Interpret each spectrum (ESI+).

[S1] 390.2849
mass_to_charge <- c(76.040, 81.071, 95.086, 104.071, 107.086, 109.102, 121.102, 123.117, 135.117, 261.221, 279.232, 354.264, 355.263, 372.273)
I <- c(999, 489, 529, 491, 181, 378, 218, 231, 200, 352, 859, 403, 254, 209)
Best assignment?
C20H40NO6+; most likely C20H39NO6 as [M+H]+. No structure assigned. (p = 0.96). Elutes at 5.7 min.
Fragment ions: 372.273 C20H38NO5+ loss of H2O; 354.264 C20H36NO4+ loss of 2 H2O; 279.232 C18H31O2+; 261.221 C18H29O+; 135.117 C10H15+; 123.117 C9H15+; 109.102 C8H13+; 107.086 C8H11+; 104.071 C4H10NO2+; 95.086 C7H11+; 81.071 C6H9+; 76.040 C2H6NO2+
Structure candidates for C20H39NO6 [M+H]+, most likely first: O=C(O)CNC(=O)CCCCCCCC(O)C(O)CCCCCCCCO (in silico), p=0.12; not listed, p=0.88

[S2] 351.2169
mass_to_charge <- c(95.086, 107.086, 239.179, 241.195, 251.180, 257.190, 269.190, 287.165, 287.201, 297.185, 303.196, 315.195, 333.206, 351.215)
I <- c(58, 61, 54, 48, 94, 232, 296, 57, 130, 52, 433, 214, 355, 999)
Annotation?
Not annotated. Elutes at 5.8 min.

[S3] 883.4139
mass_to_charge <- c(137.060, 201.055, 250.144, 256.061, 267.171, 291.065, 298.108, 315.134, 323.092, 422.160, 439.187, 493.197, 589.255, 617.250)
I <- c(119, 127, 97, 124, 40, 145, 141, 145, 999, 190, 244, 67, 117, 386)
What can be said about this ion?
Not annotated. Elutes at 5.7 min.

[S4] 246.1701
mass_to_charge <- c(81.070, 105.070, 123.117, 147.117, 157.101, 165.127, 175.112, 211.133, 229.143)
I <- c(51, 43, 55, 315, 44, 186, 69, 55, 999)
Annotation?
Composition C12H24NO4+; not identified further. (p = 1.00). Elutes at 5.8 min.
Fragment ions: 229.143 C12H21O4+ loss of NH3; 211.133 C12H19O3+ loss of H2O + NH3; 175.112 C12H15O+ loss of H9NO3; 165.127 C11H17O+ loss of CH7NO3; 157.101 C12H13+ loss of H11NO4; 147.117 C11H15+ loss of CH9NO4; 123.117 C9H15+; 105.070 C8H9+; 81.070 C6H9+

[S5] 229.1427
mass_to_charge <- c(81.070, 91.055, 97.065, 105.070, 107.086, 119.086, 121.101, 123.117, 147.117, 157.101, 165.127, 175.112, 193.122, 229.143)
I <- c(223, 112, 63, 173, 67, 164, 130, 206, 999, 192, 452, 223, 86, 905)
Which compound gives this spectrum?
Level 3: C12H20O4 | [M+H]+ | FA 12:2;O2 or isomer. May be an in-source fragment of S4. Elutes at 5.8 min.
Fragment ions: 229.143 C12H21O4+ precursor; 193.122 C12H17O2+ loss of 2 H2O; 175.112 C12H15O+ loss of 3 H2O; 165.127 C11H17O+ loss of CH2O2 + H2O; 157.101 C12H13+ loss of H8O4; 147.117 C11H15+ loss of CH6O4; 123.117 C9H15+; 119.086 C9H11+; 107.086 C8H11+; 105.070 C8H9+; 97.065 C6H9O+; 91.055 C7H7+; 81.070 C6H9+

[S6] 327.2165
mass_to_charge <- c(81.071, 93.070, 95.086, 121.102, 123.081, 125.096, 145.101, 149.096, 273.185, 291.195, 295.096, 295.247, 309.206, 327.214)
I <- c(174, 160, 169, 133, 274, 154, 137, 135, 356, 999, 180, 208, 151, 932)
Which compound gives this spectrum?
No annotation. Elutes at 5.8 min.

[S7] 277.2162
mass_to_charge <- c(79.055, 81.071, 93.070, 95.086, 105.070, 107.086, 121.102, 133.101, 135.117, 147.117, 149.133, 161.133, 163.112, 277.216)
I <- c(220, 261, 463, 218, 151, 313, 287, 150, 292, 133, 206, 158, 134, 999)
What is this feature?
Composition C18H29O2+; not identified further. (p = 1.00). Elutes at 5.9 min.
Fragment ions: 277.216 C18H29O2+ precursor; 163.112 C11H15O+; 161.133 C12H17+; 149.133 C11H17+; 147.117 C11H15+; 135.117 C10H15+; 133.101 C10H13+; 107.086 C8H11+; 105.070 C8H9+; 95.086 C7H11+; 93.070 C7H9+; 81.071 C6H9+; 79.055 C6H7+

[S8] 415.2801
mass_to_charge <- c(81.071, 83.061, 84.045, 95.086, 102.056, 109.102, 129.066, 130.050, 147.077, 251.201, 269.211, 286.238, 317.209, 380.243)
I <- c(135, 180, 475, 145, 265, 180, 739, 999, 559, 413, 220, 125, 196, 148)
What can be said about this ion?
C21H39N2O6+; most likely C21H38N2O6 as [M+H]+. No structure assigned. Class: Carboxylic acids and derivatives. (p = 0.98). Elutes at 5.6 min.
Fragment ions: 380.243 C21H34NO5+ loss of H2O + NH3; 317.209 C15H29N2O5+ loss of C6H10O; 286.238 C16H32NO3+; 269.211 C16H29O3+; 251.201 C16H27O2+; 147.077 C5H11N2O3+; 130.050 C5H8NO3+; 129.066 C5H9N2O2+; 109.102 C8H13+; 102.056 C4H8NO2+; 95.086 C7H11+; 84.045 C4H6NO+; 83.061 C4H7N2+; 81.071 C6H9+
Structure candidates for C21H38N2O6 [M+H]+, most likely first: NC(=O)CCC(NC(=O)CCCCCCCCCCCCCCC(=O)O)C(=O)O, p=0.11; NC(=O)CCC(NC(=O)CCCCCCCC(=O)CCCCCCCO)C(=O)O (in silico), p=0.10; NC(=O)CCC(NC(=O)CCCCCCCCC(=O)CCCCCCO)C(=O)O (in silico), p=0.08; not listed, p=0.71

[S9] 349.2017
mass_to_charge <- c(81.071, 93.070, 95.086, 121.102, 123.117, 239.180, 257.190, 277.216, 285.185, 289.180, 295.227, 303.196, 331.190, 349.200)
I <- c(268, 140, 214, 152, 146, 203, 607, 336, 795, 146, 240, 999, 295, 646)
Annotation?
C20H29O5+; most likely C20H28O5 as [M+H]+. No structure assigned. (p = 0.94). Elutes at 5.6 min.
Fragment ions: 349.200 C20H29O5+ precursor; 331.190 C20H27O4+ loss of H2O; 303.196 C19H27O3+ loss of CH2O2; 289.180 C18H25O3+ loss of C2H4O2; 285.185 C19H25O2+ loss of CH2O2 + H2O; 277.216 C18H29O2+ loss of C2O3; 257.190 C18H25O+ loss of C2H4O4; 239.180 C18H23+; 123.117 C9H15+; 95.086 C7H11+; 93.070 C7H9+; 81.071 C6H9+
Structure candidates for C20H28O5 [M+H]+, most likely first: Gibberellin A53, C=C1CC23CC1(O)CCC2C1(C)CCCC(C)(C(=O)O)C1C3C(=O)O, p=0.09; C=C1CC23CC1CCC2C1(CO)CCCC(C)(C(=O)O)C1C3C(=O)O, p=0.07; C=C1CC2(C=O)CC1CCC2C1(C)CCCC(C)(C(=O)O)C1C(=O)O, p=0.03; not listed, p=0.81

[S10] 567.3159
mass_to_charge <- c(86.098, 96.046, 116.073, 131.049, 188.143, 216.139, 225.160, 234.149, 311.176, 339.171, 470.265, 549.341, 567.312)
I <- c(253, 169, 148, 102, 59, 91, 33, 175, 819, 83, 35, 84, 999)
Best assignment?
No confident match or formula. Elutes at 5.7 min.

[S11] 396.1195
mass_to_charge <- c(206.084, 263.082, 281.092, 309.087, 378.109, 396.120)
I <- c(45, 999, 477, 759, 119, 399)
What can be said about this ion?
C20H18N3O6+; most likely C20H17N3O6 as [M+H]+. No structure assigned. (p = 0.94). Elutes at 5.6 min.
Fragment ions: 396.120 C20H18N3O6+ precursor; 378.109 C20H16N3O5+ loss of H2O; 309.087 C17H13N2O4+ loss of C3H5NO2; 281.092 C16H13N2O3+; 263.082 C16H11N2O2+
Structure candidates for C20H17N3O6 [M+H]+, most likely first: O=C(NC(CO)C(=O)O)c1cc2c([nH]c3ccccc32)c(-c2ccc(CO)o2)n1 (in silico), p=0.20; not listed, p=0.80

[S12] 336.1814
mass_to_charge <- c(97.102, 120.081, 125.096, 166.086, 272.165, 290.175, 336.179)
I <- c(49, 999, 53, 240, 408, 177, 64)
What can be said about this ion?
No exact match. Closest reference: 3-hydroxynonanoyl phenylalanine, CCCCCCC(O)CC(=O)NC(Cc1ccccc1)C(=O)O ([M+H]+ 322.2013), shifted by +13.9793 (+O -H2). So [M+H]+ of C18H25NO5. Reads as CH2 oxidized to a carbonyl. The scaffold is a hypothesis. Elutes at 5.9 min.
Fragment ions: 336.179 C18H26NO5+ precursor; 290.175 C17H24NO3+ loss of CH2O2; 272.165 C17H22NO2+ loss of CH2O2 + H2O; 166.086 C9H12NO2+; 125.096 C8H13O+; 120.081 C8H10N+; 97.102 C7H13+

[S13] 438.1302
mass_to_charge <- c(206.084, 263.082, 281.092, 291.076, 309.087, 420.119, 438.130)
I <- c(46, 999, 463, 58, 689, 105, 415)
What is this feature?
C22H20N3O7+; most likely C22H19N3O7 as [M+H]+. No structure assigned. Class: Carboxylic acids and derivatives. (p = 0.94). Elutes at 5.8 min.
Fragment ions: 438.130 C22H20N3O7+ precursor; 420.119 C22H18N3O6+ loss of H2O; 309.087 C17H13N2O4+; 291.076 C17H11N2O3+; 281.092 C16H13N2O3+; 263.082 C16H11N2O2+
Structure candidates for C22H19N3O7 [M+H]+, most likely first: O=C(O)CCC(NC(=O)c1cc2c([nH]c3ccccc32)c(-c2ccc(CO)o2)n1)C(=O)O (in silico), p=0.21; not listed, p=0.79

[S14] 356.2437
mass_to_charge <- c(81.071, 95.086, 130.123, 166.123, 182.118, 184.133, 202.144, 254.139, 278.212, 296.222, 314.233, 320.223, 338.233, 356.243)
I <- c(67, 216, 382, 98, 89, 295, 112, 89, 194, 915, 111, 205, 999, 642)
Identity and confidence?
Composition C19H34NO5+; not identified further. (p = 0.99). Elutes at 5.9 min.
Fragment ions: 356.243 C19H34NO5+ precursor; 338.233 C19H32NO4+ loss of H2O; 320.223 C19H30NO3+ loss of 2 H2O; 314.233 C17H32NO4+ loss of C2H2O; 296.222 C17H30NO3+ loss of C2H4O2; 278.212 C17H28NO2+ loss of C2H6O3; 254.139 C13H20NO4+; 202.144 C10H20NO3+; 184.133 C10H18NO2+; 182.118 C10H16NO2+; 166.123 C10H16NO+; 130.123 C7H16NO+; 95.086 C7H11+; 81.071 C6H9+

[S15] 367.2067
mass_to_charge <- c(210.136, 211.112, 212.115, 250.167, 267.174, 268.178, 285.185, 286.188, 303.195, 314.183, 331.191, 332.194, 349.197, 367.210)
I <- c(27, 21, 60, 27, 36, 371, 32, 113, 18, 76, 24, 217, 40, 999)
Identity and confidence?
No confident match or formula. Elutes at 5.8 min.

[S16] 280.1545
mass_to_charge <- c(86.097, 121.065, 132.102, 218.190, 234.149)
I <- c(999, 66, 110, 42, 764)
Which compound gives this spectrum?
Composition C15H22NO4+; not identified further. (p = 1.00). Elutes at 5.6 min.
Fragment ions: 234.149 C14H20NO2+ loss of CH2O2; 132.102 C6H14NO2+; 121.065 C8H9O+; 86.097 C5H12N+

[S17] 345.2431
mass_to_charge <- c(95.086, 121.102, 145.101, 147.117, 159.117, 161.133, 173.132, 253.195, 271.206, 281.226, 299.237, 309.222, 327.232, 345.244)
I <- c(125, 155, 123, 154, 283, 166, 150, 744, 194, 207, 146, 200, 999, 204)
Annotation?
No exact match. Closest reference: a known compound, CC1(C(=O)O)CCCC2(C)C1CCC13CC(CCC21)C1(CO)OC31 ([M+H-H2O]+ 317.2111), shifted by +28.0313 (+C2H4). That gives C22H33O3+. The link is tentative. Elutes at 5.9 min.
Fragment ions: 345.244 C22H33O3+ precursor; 327.232 C22H31O2+ loss of H2O; 309.222 C22H29O+ loss of 2 H2O; 299.237 C21H31O+ loss of CH2O2; 281.226 C21H29+ loss of CH2O2 + H2O; 271.206 C19H27O+ loss of C3H6O2; 253.195 C19H25+ loss of C3H8O3; 173.132 C13H17+; 161.133 C12H17+; 159.117 C12H15+; 147.117 C11H15+; 145.101 C11H13+; 95.086 C7H11+

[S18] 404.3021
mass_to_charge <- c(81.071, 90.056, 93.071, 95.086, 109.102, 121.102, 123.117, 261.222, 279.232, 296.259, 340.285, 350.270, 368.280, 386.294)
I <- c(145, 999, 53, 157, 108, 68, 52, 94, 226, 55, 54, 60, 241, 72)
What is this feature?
C21H42NO6+; most likely C21H41NO6 as [M+H]+. No structure assigned. Class: Carboxylic acids and derivatives. (p = 0.98). Elutes at 5.9 min.
Fragment ions: 368.280 C21H38NO4+ loss of 2 H2O; 350.270 C21H36NO3+ loss of 3 H2O; 340.285 C20H38NO3+ loss of CH2O2 + H2O; 296.259 C18H34NO2+; 279.232 C18H31O2+; 261.222 C18H29O+; 123.117 C9H15+; 109.102 C8H13+; 95.086 C7H11+; 93.071 C7H9+; 90.056 C3H8NO2+; 81.071 C6H9+

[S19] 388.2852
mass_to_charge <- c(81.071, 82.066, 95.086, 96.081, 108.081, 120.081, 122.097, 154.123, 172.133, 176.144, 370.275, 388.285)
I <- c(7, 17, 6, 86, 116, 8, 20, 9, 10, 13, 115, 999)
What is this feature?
C24H38NO3+; most likely C24H37NO3 as [M+H]+. No structure assigned. (p = 0.86). Elutes at 5.7 min.
Fragment ions: 388.285 C24H38NO3+ precursor; 370.275 C24H36NO2+ loss of H2O; 176.144 C12H18N+; 172.133 C9H18NO2+; 154.123 C9H16NO+; 122.097 C8H12N+; 120.081 C8H10N+; 108.081 C7H10N+; 96.081 C6H10N+; 95.086 C7H11+; 82.066 C5H8N+; 81.071 C6H9+

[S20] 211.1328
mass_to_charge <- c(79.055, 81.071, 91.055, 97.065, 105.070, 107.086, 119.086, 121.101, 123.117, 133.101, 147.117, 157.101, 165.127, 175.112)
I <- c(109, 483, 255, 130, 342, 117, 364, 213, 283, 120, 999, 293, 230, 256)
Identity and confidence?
Composition C12H19O3+; not identified further. (p = 1.00). Elutes at 5.8 min.
Fragment ions: 175.112 C12H15O+ loss of 2 H2O; 165.127 C11H17O+ loss of CH2O2; 157.101 C12H13+ loss of 3 H2O; 147.117 C11H15+ loss of CH2O2 + H2O; 133.101 C10H13+ loss of C2H6O3; 123.117 C9H15+ loss of C3H4O3; 119.086 C9H11+ loss of C3H8O3; 107.086 C8H11+; 105.070 C8H9+; 97.065 C6H9O+; 91.055 C7H7+; 81.071 C6H9+; 79.055 C6H7+

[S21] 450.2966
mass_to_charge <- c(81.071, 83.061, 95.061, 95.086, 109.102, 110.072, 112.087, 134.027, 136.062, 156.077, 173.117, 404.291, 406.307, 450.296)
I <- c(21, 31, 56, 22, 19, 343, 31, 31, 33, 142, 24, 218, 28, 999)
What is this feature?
C24H40N3O5+; most likely C24H39N3O5 as [M+H]+. No structure assigned. (p = 0.74). Elutes at 5.8 min.
Fragment ions: 450.296 C24H40N3O5+ precursor; 406.307 C23H40N3O3+ loss of CO2; 404.291 C23H38N3O3+ loss of CH2O2; 173.117 C9H17O3+; 156.077 C6H10N3O2+; 112.087 C5H10N3+; 110.072 C5H8N3+; 109.102 C8H13+; 95.086 C7H11+; 95.061 C5H7N2+; 83.061 C4H7N2+; 81.071 C6H9+

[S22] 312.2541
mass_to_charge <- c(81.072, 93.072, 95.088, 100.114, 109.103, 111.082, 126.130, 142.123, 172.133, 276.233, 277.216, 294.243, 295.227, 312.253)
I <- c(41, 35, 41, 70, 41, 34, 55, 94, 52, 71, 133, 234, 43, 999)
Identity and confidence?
Composition C18H34NO3+; not identified further. Another ion of the same compound would help confirm this. (p = 0.95). Elutes at 6.0 min.
Fragment ions: 312.253 C18H34NO3+ precursor; 295.227 C18H31O3+ loss of NH3; 294.243 C18H32NO2+ loss of H2O; 277.216 C18H29O2+ loss of H2O + NH3; 276.233 C18H30NO+ loss of 2 H2O; 172.133 C9H18NO2+

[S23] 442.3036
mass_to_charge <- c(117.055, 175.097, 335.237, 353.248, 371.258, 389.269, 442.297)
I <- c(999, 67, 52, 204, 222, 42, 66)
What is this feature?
No annotation. Elutes at 5.7 min.

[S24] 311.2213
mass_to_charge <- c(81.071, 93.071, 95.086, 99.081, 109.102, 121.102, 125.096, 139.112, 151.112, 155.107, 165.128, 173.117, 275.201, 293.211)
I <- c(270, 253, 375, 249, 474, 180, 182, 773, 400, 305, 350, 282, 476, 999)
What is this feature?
Composition C18H31O4+; not identified further. (p = 1.00). Elutes at 5.9 min.
Fragment ions: 293.211 C18H29O3+ loss of H2O; 275.201 C18H27O2+ loss of 2 H2O; 173.117 C9H17O3+; 165.128 C11H17O+; 155.107 C9H15O2+; 151.112 C10H15O+; 139.112 C9H15O+; 125.096 C8H13O+; 109.102 C8H13+; 99.081 C6H11O+; 95.086 C7H11+; 93.071 C7H9+; 81.071 C6H9+

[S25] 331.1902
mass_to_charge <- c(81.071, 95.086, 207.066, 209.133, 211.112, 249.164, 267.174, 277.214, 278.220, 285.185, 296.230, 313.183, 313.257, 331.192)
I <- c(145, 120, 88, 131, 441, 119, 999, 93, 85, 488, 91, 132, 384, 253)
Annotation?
C20H27O4+; most likely C20H26O4 as [M+H]+. No structure assigned. (p = 0.81). Elutes at 5.8 min.
Fragment ions: 331.192 C20H27O4+ precursor; 285.185 C19H25O2+ loss of CH2O2; 267.174 C19H23O+ loss of CH2O2 + H2O; 249.164 C19H21+ loss of CH6O4; 211.112 C15H15O+; 209.133 C16H17+; 207.066 C11H11O4+; 95.086 C7H11+; 81.071 C6H9+
Structure candidates for C20H26O4 [M+H]+, most likely first: 15-Hydroxy-7-oxodehydroabietic acid, CC(C)(O)c1ccc2c(c1)C(=O)CC1C(C)(C(=O)O)CCCC21C, p=0.34; C=C1C(=O)C23CCC4C(C)(C(=O)O)CCCC4(C)C2=CCC1(O)C3, p=0.09; C=C(CO)c1ccc2c(c1)C(O)CC1C(C)(C(=O)O)CCCC21C, p=0.07; C=C1C(=O)C23CC1CC=C2C1(C)CCCC(C)(C(=O)O)C1C(O)C3, p=0.04; not listed, p=0.46

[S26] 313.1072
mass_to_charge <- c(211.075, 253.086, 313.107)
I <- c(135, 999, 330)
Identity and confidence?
Tentative composition C18H17O5+. (p = 0.63). Elutes at 5.6 min.
Fragment ions: 313.107 C18H17O5+ precursor; 253.086 C16H13O3+ loss of C2H4O2; 211.075 C14H11O2+
Structure candidates for C18H16O5 [M+H]+, most likely first: Combretastatin D-1, O=C1CCc2ccc(O)c(c2)Oc2ccc(cc2)C2OC2CO1, p=0.26; O=C1CCc2ccc(O)c(c2)Oc2cccc(c2)C2OC2CO1, p=0.04; not listed, p=0.70

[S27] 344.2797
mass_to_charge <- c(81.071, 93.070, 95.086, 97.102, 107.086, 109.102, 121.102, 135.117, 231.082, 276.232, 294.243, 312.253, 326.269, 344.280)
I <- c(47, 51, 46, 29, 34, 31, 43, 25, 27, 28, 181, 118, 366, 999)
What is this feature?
Composition C19H38NO4+; not identified further. (p = 1.00). Elutes at 5.8 min.
Fragment ions: 344.280 C19H38NO4+ precursor; 326.269 C19H36NO3+ loss of H2O; 312.253 C18H34NO3+ loss of CH4O; 294.243 C18H32NO2+ loss of CH6O2; 276.232 C18H30NO+ loss of CH8O3; 135.117 C10H15+; 109.102 C8H13+; 107.086 C8H11+; 97.102 C7H13+; 95.086 C7H11+; 93.070 C7H9+; 81.071 C6H9+

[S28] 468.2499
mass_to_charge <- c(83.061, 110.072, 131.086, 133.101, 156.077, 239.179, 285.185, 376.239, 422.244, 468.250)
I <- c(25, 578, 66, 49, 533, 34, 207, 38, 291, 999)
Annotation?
C26H34N3O5+; most likely C26H33N3O5 as [M+H]+. No structure assigned. (p = 0.73). Elutes at 5.7 min.
Fragment ions: 468.250 C26H34N3O5+ precursor; 422.244 C25H32N3O3+ loss of CH2O2; 376.239 C24H30N3O+ loss of C2H4O4; 285.185 C19H25O2+; 239.179 C18H23+; 156.077 C6H10N3O2+; 133.101 C10H13+; 131.086 C10H11+; 110.072 C5H8N3+; 83.061 C4H7N2+

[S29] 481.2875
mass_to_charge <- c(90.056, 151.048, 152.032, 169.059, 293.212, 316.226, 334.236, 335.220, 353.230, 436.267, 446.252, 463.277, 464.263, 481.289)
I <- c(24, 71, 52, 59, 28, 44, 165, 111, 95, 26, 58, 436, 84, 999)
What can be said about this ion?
C23H42N2NaO7+; most likely C23H42N2O7 as [M+Na]+. No structure assigned. Class: Carboxylic acids and derivatives. (p = 0.97). Elutes at 5.9 min.
Fragment ions: 481.289 C23H42N2NaO7+ precursor; 464.263 C23H39NNaO7+ loss of NH3; 463.277 C23H40N2NaO6+ loss of H2O; 436.267 C22H39NNaO6+ loss of CH3NO; 334.236 C18H33NNaO3+; 316.226 C18H31NNaO2+; 293.212 C18H29O3+; 169.059 C5H10N2NaO3+; 152.032 C5H7NNaO3+; 151.048 C5H8N2NaO2+; 90.056 C3H8NO2+

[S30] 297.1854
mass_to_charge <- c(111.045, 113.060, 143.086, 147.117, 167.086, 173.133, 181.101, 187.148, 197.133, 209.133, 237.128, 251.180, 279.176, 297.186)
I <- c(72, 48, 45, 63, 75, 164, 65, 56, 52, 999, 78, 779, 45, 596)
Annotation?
C20H25O2+; most likely C20H24O2 as [M+H]+. No structure assigned. (p = 0.94). Elutes at 5.9 min.
Fragment ions: 297.186 C20H25O2+ precursor; 279.176 C20H23O+ loss of H2O; 251.180 C19H23+ loss of CH2O2; 237.128 C17H17O+ loss of C3H8O; 209.133 C16H17+ loss of C4H8O2; 197.133 C15H17+; 187.148 C14H19+; 181.101 C14H13+; 173.133 C13H17+; 167.086 C13H11+; 147.117 C11H15+; 143.086 C11H11+; 113.060 C6H9O2+; 111.045 C6H7O2+
Structure candidates for C20H24O2 [M+H]+, most likely first: CC(C)c1ccc2c(c1)CCC1C3=C(CCC21C)C(=O)OC3, p=0.44; not listed, p=0.56

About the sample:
Species: Mus musculus
Mass spectrometer: Q Exactive
Preparation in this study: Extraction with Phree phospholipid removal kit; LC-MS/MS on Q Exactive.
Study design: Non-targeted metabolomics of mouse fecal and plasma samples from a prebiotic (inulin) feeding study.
Treatment: inulin prebiotic
Material: feces
Extract: Phree phospholipid removal kit
Title: Plasma and Fecal Samples
